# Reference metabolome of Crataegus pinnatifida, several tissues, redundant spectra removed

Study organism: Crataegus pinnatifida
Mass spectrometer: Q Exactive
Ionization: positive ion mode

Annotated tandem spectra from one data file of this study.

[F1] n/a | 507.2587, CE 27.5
pic 69.0341 / 8 "C4H5O+"
pic 81.0703 / 7 "C6H9+"
pic 85.0288 / 17 "C4H5O2+"
pic 93.0702 / 8 "C7H9+"
pic 95.0858 / 7 "C7H11+"
pic 97.0287 / 6 "C5H5O2+"
pic 97.0650 / 16 "C6H9O+"
pic 105.0700 / 9 "C8H9+"
pic 109.0651 / 10 "C7H9O+"
pic 121.0648 / 10 "C8H9O+"
pic 123.0804 / 10 "C8H11O+"
pic 131.0852 / 5 "C10H11+"
pic 143.0851 / 6 "C11H11+"
pic 145.1011 / 7 "C11H13+"
pic 157.1012 / 8 "C12H13+"
pic 159.1166 / 6 "C12H15+"
pic 223.1474 / 6 "C17H19+"
pic 281.1893 / 18 "C20H25O+"
pic 299.2000 / 27 "C20H27O2+"
pic 309.1837 / 9
pic 327.1955 / 9 "C21H27O3+"
pic 345.2052 / 100 "C21H29O4+"
Composition C27H39O9+; not identified further. Class: Steroids and steroid derivatives. Estimated probability 0.98.

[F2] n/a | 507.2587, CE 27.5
pic 85.0287 / 11 "C4H5O2+"
pic 93.0700 / 10 "C7H9+"
pic 95.0857 / 10 "C7H11+"
pic 105.0700 / 18 "C8H9+"
pic 107.0857 / 14 "C8H11+"
pic 119.0856 / 10 "C9H11+"
pic 131.0854 / 31 "C10H11+"
pic 135.0802 / 14 "C9H11O+"
pic 143.0856 / 11 "C11H11+"
pic 145.1009 / 14 "C11H13+"
pic 155.0855 / 10 "C12H11+"
pic 159.0803 / 21 "C11H11O+"
pic 173.0958 / 30 "C12H13O+"
pic 207.1163 / 11 "C16H15+"
pic 250.1346 / 16 "C18H18O+•"
pic 251.1426 / 26 "C18H19O+"
pic 265.1580 / 36 "C19H21O+"
pic 281.1892 / 10 "C20H25O+"
pic 291.1741 / 17
pic 309.1842 / 56 "C21H25O2+"
pic 327.1947 / 54 "C21H27O3+"
pic 345.2054 / 100 "C21H29O4+"
Likely formula C27H38O9 ([M+H]+, ion C27H39O9+). Estimated probability 0.70.

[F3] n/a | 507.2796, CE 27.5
pic 55.0550 / 10 "C4H7+"
pic 69.0341 / 24 "C4H5O+"
pic 69.0705 / 16 "C5H9+"
pic 81.0703 / 21 "C6H9+"
pic 83.0860 / 11 "C6H11+"
pic 85.0289 / 19 "C4H5O2+"
pic 87.0444 / 11 "C4H7O2+"
pic 93.0702 / 14 "C7H9+"
pic 95.0858 / 34 "C7H11+"
pic 97.0288 / 16 "C5H5O2+"
pic 97.1015 / 8 "C7H13+"
pic 99.0807 / 17 "C6H11O+"
pic 107.0857 / 35 "C8H11+"
pic 109.1014 / 12 "C8H13+"
pic 115.0391 / 12 "C5H7O3+"
pic 121.1012 / 53 "C9H13+"
pic 133.0494 / 8 "C5H9O4+"
pic 135.1166 / 11 "C10H15+"
pic 137.1323 / 7 "C10H17+"
pic 177.1635 / 100 "C13H21+"
pic 195.1741 / 23 "C13H23O+"
pic 213.1845 / 27 "C13H25O2+"
Composition C24H43O11+; not identified further. Estimated probability 1.00.

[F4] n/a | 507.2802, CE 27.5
pic 55.0551 / 8 "C4H7+"
pic 57.0343 / 9 "C3H5O+"
pic 69.0342 / 27 "C4H5O+"
pic 69.0705 / 18 "C5H9+"
pic 81.0704 / 16 "C6H9+"
pic 83.0860 / 10 "C6H11+"
pic 85.0289 / 19 "C4H5O2+"
pic 87.0445 / 14 "C4H7O2+"
pic 93.0702 / 14 "C7H9+"
pic 95.0859 / 36 "C7H11+"
pic 97.0287 / 21 "C5H5O2+"
pic 99.0808 / 14 "C6H11O+"
pic 107.0858 / 41 "C8H11+"
pic 109.1015 / 8 "C8H13+"
pic 115.0391 / 13 "C5H7O3+"
pic 121.1012 / 68 "C9H13+"
pic 133.0495 / 11 "C5H9O4+"
pic 135.1167 / 12 "C10H15+"
pic 137.1322 / 8 "C10H17+"
pic 177.1636 / 100 "C13H21+"
pic 195.1741 / 20 "C13H23O+"
pic 213.1847 / 31 "C13H25O2+"
Composition C24H43O11+; not identified further. Estimated probability 1.00.

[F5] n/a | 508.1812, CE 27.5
pic 79.0548 / 9 "C6H7+"
pic 81.0340 / 10 "C5H5O+"
pic 85.0288 / 5 "C4H5O2+"
pic 89.0388 / 6 "C7H5+"
pic 92.0498 / 9 "C6H6N+"
pic 96.0811 / 8 "C6H10N+"
pic 106.0654 / 68 "C7H8N+"
pic 108.0810 / 14 "C7H10N+"
pic 117.0335 / 27 "C8H5O+"
pic 123.0678 / 8
pic 124.0757 / 41 "C7H10NO+"
pic 134.0599 / 37 "C8H8NO+"
pic 145.0282 / 74 "C9H5O2+"
pic 149.0597 / 11 "C9H9O2+"
pic 152.0704 / 82 "C8H10NO2+"
pic 167.0698 / 10 "C9H11O3+"
pic 170.0808 / 37 "C8H12NO3+"
pic 177.0543 / 100 "C10H9O3+"
pic 227.0916 / 4 "C11H15O5+"
pic 332.1320 / 5
pic 490.1696 / 15 "C24H28NO10+"
pic 508.1806 / 42 "C24H30NO11+ (precursor)"
Composition C24H30NO11+; not identified further. Estimated probability 1.00.

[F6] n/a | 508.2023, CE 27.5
pic 65.0391 / 2
pic 69.0341 / 2
pic 71.0497 / 3
pic 81.0339 / 2
pic 85.0290 / 4
pic 89.0601 / 11 "C4H9O2+"
pic 91.0547 / 4
pic 93.0338 / 7 "C6H5O+"
pic 97.0287 / 9 "C5H5O2+"
pic 109.0285 / 3
pic 111.0443 / 14 "C6H7O2+"
pic 119.0492 / 5 "C8H7O+"
pic 125.0597 / 29 "C7H9O2+"
pic 127.0387 / 2
pic 153.0544 / 100 "C8H9O3+"
pic 177.0543 / 3
pic 195.0650 / 61 "C10H11O4+"
Likely formula C21H30O13 ([M+NH4]+, ion C21H34NO13+). Estimated probability 1.00.

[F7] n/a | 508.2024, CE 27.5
pic 69.0341 / 3
pic 81.0339 / 3
pic 83.0496 / 2
pic 85.0289 / 4 "C4H5O2+"
pic 91.0545 / 7 "C7H7+"
pic 97.0287 / 6 "C5H5O2+"
pic 109.0285 / 3
pic 119.0491 / 13 "C8H7O+"
pic 127.0388 / 3
pic 137.0595 / 12 "C8H9O2+"
pic 147.0438 / 27 "C9H7O2+"
pic 193.0491 / 100 "C10H9O4+"
pic 211.0599 / 2
pic 211.0958 / 5 "C11H15O4+"
pic 229.0708 / 2
pic 337.0911 / 4
pic 355.1014 / 8
Likely formula C21H30O13 ([M+NH4]+, ion C21H34NO13+). Estimated probability 0.98.

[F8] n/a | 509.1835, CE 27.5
pic 92.0922 / 1
pic 120.0807 / 2 "C8H10N+"
pic 185.0776 / 1
pic 347.0921 / 1
pic 347.1316 / 5
pic 491.1760 / 1 "C24H21F2N8O2+"
pic 509.1831 / 100 "C24H23F2N8O3+ (precursor)"
Level 4: C24H22F2N8O3 | [M+H]+.

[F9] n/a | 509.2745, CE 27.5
pic 81.0703 / 10 "C6H9+"
pic 85.0289 / 10 "C4H5O2+"
pic 91.0549 / 10 "C7H7+"
pic 93.0703 / 14 "C7H9+"
pic 105.0700 / 15 "C8H9+"
pic 107.0855 / 11 "C8H11+"
pic 109.0649 / 11 "C7H9O+"
pic 131.0857 / 14 "C10H11+"
pic 133.1012 / 11 "C10H13+"
pic 143.0853 / 19 "C11H11+"
pic 145.1011 / 21 "C11H13+"
pic 157.1015 / 11 "C12H13+"
pic 159.1165 / 14 "C12H15+"
pic 161.0958 / 15 "C11H13O+"
pic 169.1012 / 15 "C13H13+"
pic 187.1114 / 11 "C13H15O+"
pic 253.1575 / 15
pic 267.1730 / 16
pic 293.1901 / 16
pic 311.2000 / 56 "C21H27O2+"
pic 329.2105 / 43 "C21H29O3+"
pic 347.2211 / 100 "C21H31O4+"
Likely formula C27H40O9 ([M+H]+, ion C27H41O9+). Class: Steroids and steroid derivatives. Estimated probability 0.83.

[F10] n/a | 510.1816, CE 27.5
pic 57.0343 / 14 "C3H5O+"
pic 69.0341 / 42 "C4H5O+"
pic 85.0288 / 32 "C4H5O2+"
pic 87.0445 / 23 "C4H7O2+"
pic 93.0701 / 13 "C7H9+"
pic 95.0493 / 11 "C6H7O+"
pic 97.0286 / 35 "C5H5O2+"
pic 115.0390 / 27 "C5H7O3+"
pic 121.0647 / 17 "C8H9O+"
pic 123.0440 / 8 "C7H7O2+"
pic 123.0803 / 9 "C8H11O+"
pic 133.0494 / 20 "C5H9O4+"
pic 137.0594 / 7 "C8H9O2+"
pic 139.0751 / 19 "C8H11O2+"
pic 140.0466 / 33 "C7H8O3+•"
pic 149.0595 / 8 "C9H9O2+"
pic 151.0388 / 9 "C8H7O3+"
pic 155.0700 / 17 "C8H11O3+"
pic 167.0699 / 100 "C9H11O3+"
pic 181.0492 / 8 "C9H9O4+"
pic 199.0597 / 28 "C9H11O5+"
pic 199.0962 / 36 "C10H15O4+"
Likely formula C20H28O14 ([M+NH4]+, ion C20H32NO14+). Estimated probability 0.97.
Candidates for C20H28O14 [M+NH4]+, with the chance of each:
  COc1cc(C(=O)OC2OC(COC3OCC(O)(CO)C3O)C(O)C(O)C2O)cc(OC)c1O (in silico): 8%
  COc1cc(C(=O)O)cc(OC)c1OC1OC(COC2OCC(O)(CO)C2O)C(O)C(O)C1O (in silico): 7%
  not listed: 85%

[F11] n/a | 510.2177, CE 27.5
pic 57.0342 / 3
pic 69.0341 / 12 "C4H5O+"
pic 79.0547 / 6 "C6H7+"
pic 85.0288 / 11 "C4H5O2+"
pic 87.0445 / 7 "C4H7O2+"
pic 91.0543 / 3
pic 93.0702 / 10 "C7H9+"
pic 95.0495 / 3
pic 97.0287 / 9 "C5H5O2+"
pic 115.0391 / 7 "C5H7O3+"
pic 121.0648 / 17 "C8H9O+"
pic 123.0804 / 9 "C8H11O+"
pic 133.0493 / 5 "C5H9O4+"
pic 137.0595 / 11 "C8H9O2+"
pic 139.0751 / 16 "C8H11O2+"
pic 140.0466 / 8
pic 149.0595 / 7 "C9H9O2+"
pic 151.0389 / 6 "C8H7O3+"
pic 155.0700 / 3
pic 167.0699 / 100 "C9H11O3+"
pic 199.0598 / 7 "C9H11O5+"
pic 199.0962 / 39 "C10H15O4+"
Likely formula C21H32O13 ([M+NH4]+, ion C21H36NO13+). Estimated probability 0.99.

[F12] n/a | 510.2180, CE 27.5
pic 59.0499 / 20 "C3H7O+"
pic 69.0341 / 16 "C4H5O+"
pic 81.0340 / 11 "C5H5O+"
pic 85.0289 / 24 "C4H5O2+"
pic 87.0444 / 19 "C4H7O2+"
pic 89.0601 / 16 "C4H9O2+"
pic 91.0544 / 8 "C7H7+"
pic 97.0286 / 28 "C5H5O2+"
pic 109.0287 / 9 "C6H5O2+"
pic 119.0491 / 15 "C8H7O+"
pic 121.0647 / 11 "C8H9O+"
pic 127.0389 / 18 "C6H7O3+"
pic 137.0595 / 72 "C8H9O2+"
pic 145.0494 / 9 "C6H9O4+"
pic 147.0438 / 33 "C9H7O2+"
pic 149.0594 / 20 "C9H9O2+"
pic 167.0699 / 100 "C9H11O3+"
pic 177.0543 / 34 "C10H9O3+"
pic 179.0701 / 14 "C10H11O3+"
pic 197.0805 / 10 "C10H13O4+"
pic 209.0805 / 17 "C11H13O4+"
pic 227.0910 / 36 "C11H15O5+"
Likely formula C21H32O13 ([M+NH4]+, ion C21H36NO13+). Estimated probability 1.00.

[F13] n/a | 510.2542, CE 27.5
pic 55.0550 / 7 "C4H7+"
pic 69.0341 / 19 "C4H5O+"
pic 79.0546 / 7 "C6H7+"
pic 81.0704 / 9 "C6H9+"
pic 85.0289 / 12 "C4H5O2+"
pic 85.0653 / 20 "C5H9O+"
pic 87.0444 / 8 "C4H7O2+"
pic 93.0702 / 18 "C7H9+"
pic 95.0858 / 15 "C7H11+"
pic 97.0288 / 9 "C5H5O2+"
pic 99.0443 / 16 "C5H7O2+"
pic 105.0006 / 7
pic 107.0858 / 16 "C8H11+"
pic 111.0442 / 36 "C6H7O2+"
pic 121.1011 / 53 "C9H13+"
pic 135.0804 / 9 "C9H11O+"
pic 135.1167 / 23 "C10H15+"
pic 145.1010 / 17 "C11H13+"
pic 147.0440 / 7 "C9H7O2+"
pic 163.1114 / 32 "C11H15O+"
pic 181.1220 / 100 "C11H17O2+"
pic 199.1326 / 47 "C11H19O3+"
Likely formula C22H36O12 ([M+NH4]+, ion C22H40NO12+). Estimated probability 0.98.

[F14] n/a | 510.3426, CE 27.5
pic 57.0706 / 6 "C4H9+"
pic 59.0499 / 11 "C3H7O+"
pic 67.0549 / 26 "C5H7+"
pic 69.0342 / 14 "C4H5O+"
pic 71.0498 / 20 "C4H7O+"
pic 81.0703 / 4 "C6H9+"
pic 85.0653 / 23 "C5H9O+"
pic 87.0446 / 7 "C4H7O2+"
pic 93.0701 / 5 "C7H9+"
pic 95.0495 / 32 "C6H7O+"
pic 105.0703 / 4 "C8H9+"
pic 107.0857 / 6 "C8H11+"
pic 113.0599 / 100 "C6H9O2+"
pic 119.0857 / 4 "C9H11+"
pic 145.0858 / 26 "C7H13O3+"
pic 147.1167 / 4 "C11H15+"
pic 151.0751 / 4 "C9H11O2+"
pic 161.1322 / 5 "C12H17+"
pic 175.1482 / 6 "C13H19+"
pic 285.2213 / 4
pic 313.2154 / 13
pic 331.2258 / 21
Likely formula C28H44O7 ([M+NH4]+, ion C28H48NO7+). Estimated probability 0.99.

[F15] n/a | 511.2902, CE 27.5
pic 69.0341 / 23 "C4H5O+"
pic 81.0704 / 31 "C6H9+"
pic 85.0289 / 62 "C4H5O2+"
pic 93.0702 / 32 "C7H9+"
pic 95.0858 / 24 "C7H11+"
pic 97.0286 / 22 "C5H5O2+"
pic 105.0701 / 32 "C8H9+"
pic 107.0857 / 30 "C8H11+"
pic 119.0855 / 26 "C9H11+"
pic 121.1013 / 23 "C9H13+"
pic 133.1010 / 21 "C10H13+"
pic 145.1008 / 23 "C11H13+"
pic 147.1167 / 22 "C11H15+"
pic 151.0750 / 20 "C9H11O2+"
pic 157.1009 / 34 "C12H13+"
pic 159.1166 / 23 "C12H15+"
pic 175.1115 / 23 "C12H15O+"
pic 175.1476 / 22 "C13H19+"
pic 267.2100 / 28 "C20H27+"
pic 295.2049 / 99
pic 313.2155 / 100 "C21H29O2+"
pic 331.2259 / 53 "C21H31O3+"
Likely formula C27H42O9 ([M+H]+, ion C27H43O9+). Estimated probability 0.82.

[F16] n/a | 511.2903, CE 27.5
pic 81.0704 / 23 "C6H9+"
pic 85.0289 / 14 "C4H5O2+"
pic 93.0702 / 14 "C7H9+"
pic 95.0858 / 15 "C7H11+"
pic 105.0702 / 16 "C8H9+"
pic 107.0857 / 19 "C8H11+"
pic 119.0856 / 14 "C9H11+"
pic 131.0853 / 12 "C10H11+"
pic 133.1012 / 12 "C10H13+"
pic 143.0852 / 14 "C11H11+"
pic 145.1010 / 37 "C11H13+"
pic 157.1010 / 20 "C12H13+"
pic 159.1165 / 18 "C12H15+"
pic 171.1166 / 11 "C13H15+"
pic 195.1167 / 12 "C15H15+"
pic 197.1326 / 11 "C15H17+"
pic 251.1788 / 14 "C19H23+"
pic 277.1944 / 14 "C21H25+"
pic 295.2051 / 32
pic 313.2154 / 34 "C21H29O2+"
pic 331.2262 / 37 "C21H31O3+"
pic 349.2367 / 100 "C21H33O4+"
Likely formula C27H42O9 ([M+H]+, ion C27H43O9+). Estimated probability 0.82.

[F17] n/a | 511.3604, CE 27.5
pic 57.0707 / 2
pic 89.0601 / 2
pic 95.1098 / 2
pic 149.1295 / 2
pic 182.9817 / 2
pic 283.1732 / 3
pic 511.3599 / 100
Unknown.

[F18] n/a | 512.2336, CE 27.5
pic 57.0343 / 21 "C3H5O+"
pic 67.0549 / 19 "C5H7+"
pic 69.0341 / 64 "C4H5O+"
pic 81.0703 / 31 "C6H9+"
pic 85.0289 / 44 "C4H5O2+"
pic 87.0445 / 27 "C4H7O2+"
pic 95.0857 / 21 "C7H11+"
pic 97.0287 / 46 "C5H5O2+"
pic 107.0859 / 16 "C8H11+"
pic 109.1014 / 61 "C8H13+"
pic 115.0390 / 35 "C5H7O3+"
pic 123.1168 / 20 "C9H15+"
pic 133.0494 / 24 "C5H9O4+"
pic 137.0959 / 100 "C9H13O+"
pic 147.1166 / 17 "C11H15+"
pic 155.1063 / 30 "C9H15O2+"
pic 165.0907 / 54 "C10H13O2+"
pic 165.1269 / 18 "C11H17O+"
pic 183.1016 / 18 "C10H15O3+"
pic 183.1375 / 33 "C11H19O2+"
pic 201.1118 / 75 "C10H17O4+"
pic 201.1479 / 21 "C11H21O3+"
Likely formula C21H34O13 ([M+NH4]+, ion C21H38NO13+). Estimated probability 0.99.

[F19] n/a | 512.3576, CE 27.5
pic 57.0707 / 7 "C4H9+"
pic 59.0499 / 15 "C3H7O+"
pic 67.0549 / 27 "C5H7+"
pic 69.0342 / 10 "C4H5O+"
pic 71.0498 / 19 "C4H7O+"
pic 81.0704 / 4 "C6H9+"
pic 85.0653 / 28 "C5H9O+"
pic 87.0445 / 9 "C4H7O2+"
pic 93.0702 / 4 "C7H9+"
pic 95.0495 / 34 "C6H7O+"
pic 105.0702 / 5 "C8H9+"
pic 107.0858 / 5 "C8H11+"
pic 113.0599 / 100 "C6H9O2+"
pic 135.1167 / 4 "C10H15+"
pic 145.0857 / 36 "C7H13O3+"
pic 147.1159 / 4
pic 159.1169 / 5 "C12H15+"
pic 161.1322 / 5 "C12H17+"
pic 279.2098 / 14
pic 297.2206 / 17
pic 315.2312 / 32
pic 333.2414 / 17
Composition C28H50NO7+; not identified further. Estimated probability 0.91.

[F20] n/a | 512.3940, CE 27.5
pic 67.0549 / 42 "C5H7+"
pic 69.0706 / 32 "C5H9+"
pic 81.0704 / 45 "C6H9+"
pic 91.0544 / 24 "C7H7+"
pic 93.0702 / 54 "C7H9+"
pic 95.0859 / 100 "C7H11+"
pic 105.0701 / 36 "C8H9+"
pic 107.0858 / 74 "C8H11+"
pic 109.1015 / 55 "C8H13+"
pic 119.0858 / 44 "C9H11+"
pic 121.1012 / 69 "C9H13+"
pic 123.1168 / 29 "C9H15+"
pic 133.1010 / 41 "C10H13+"
pic 135.1168 / 50 "C10H15+"
pic 139.0748 / 33 "C8H11O2+"
pic 145.1011 / 24 "C11H13+"
pic 147.1163 / 29 "C11H15+"
pic 149.1323 / 38 "C11H17+"
pic 263.2007 / 42 "C17H27O2+"
pic 423.3247 / 30 "C29H43O2+"
pic 441.3354 / 84 "C29H45O3+"
pic 459.3453 / 92
Likely formula C29H50O6 ([M+NH4]+, ion C29H54NO6+). Estimated probability 0.97.
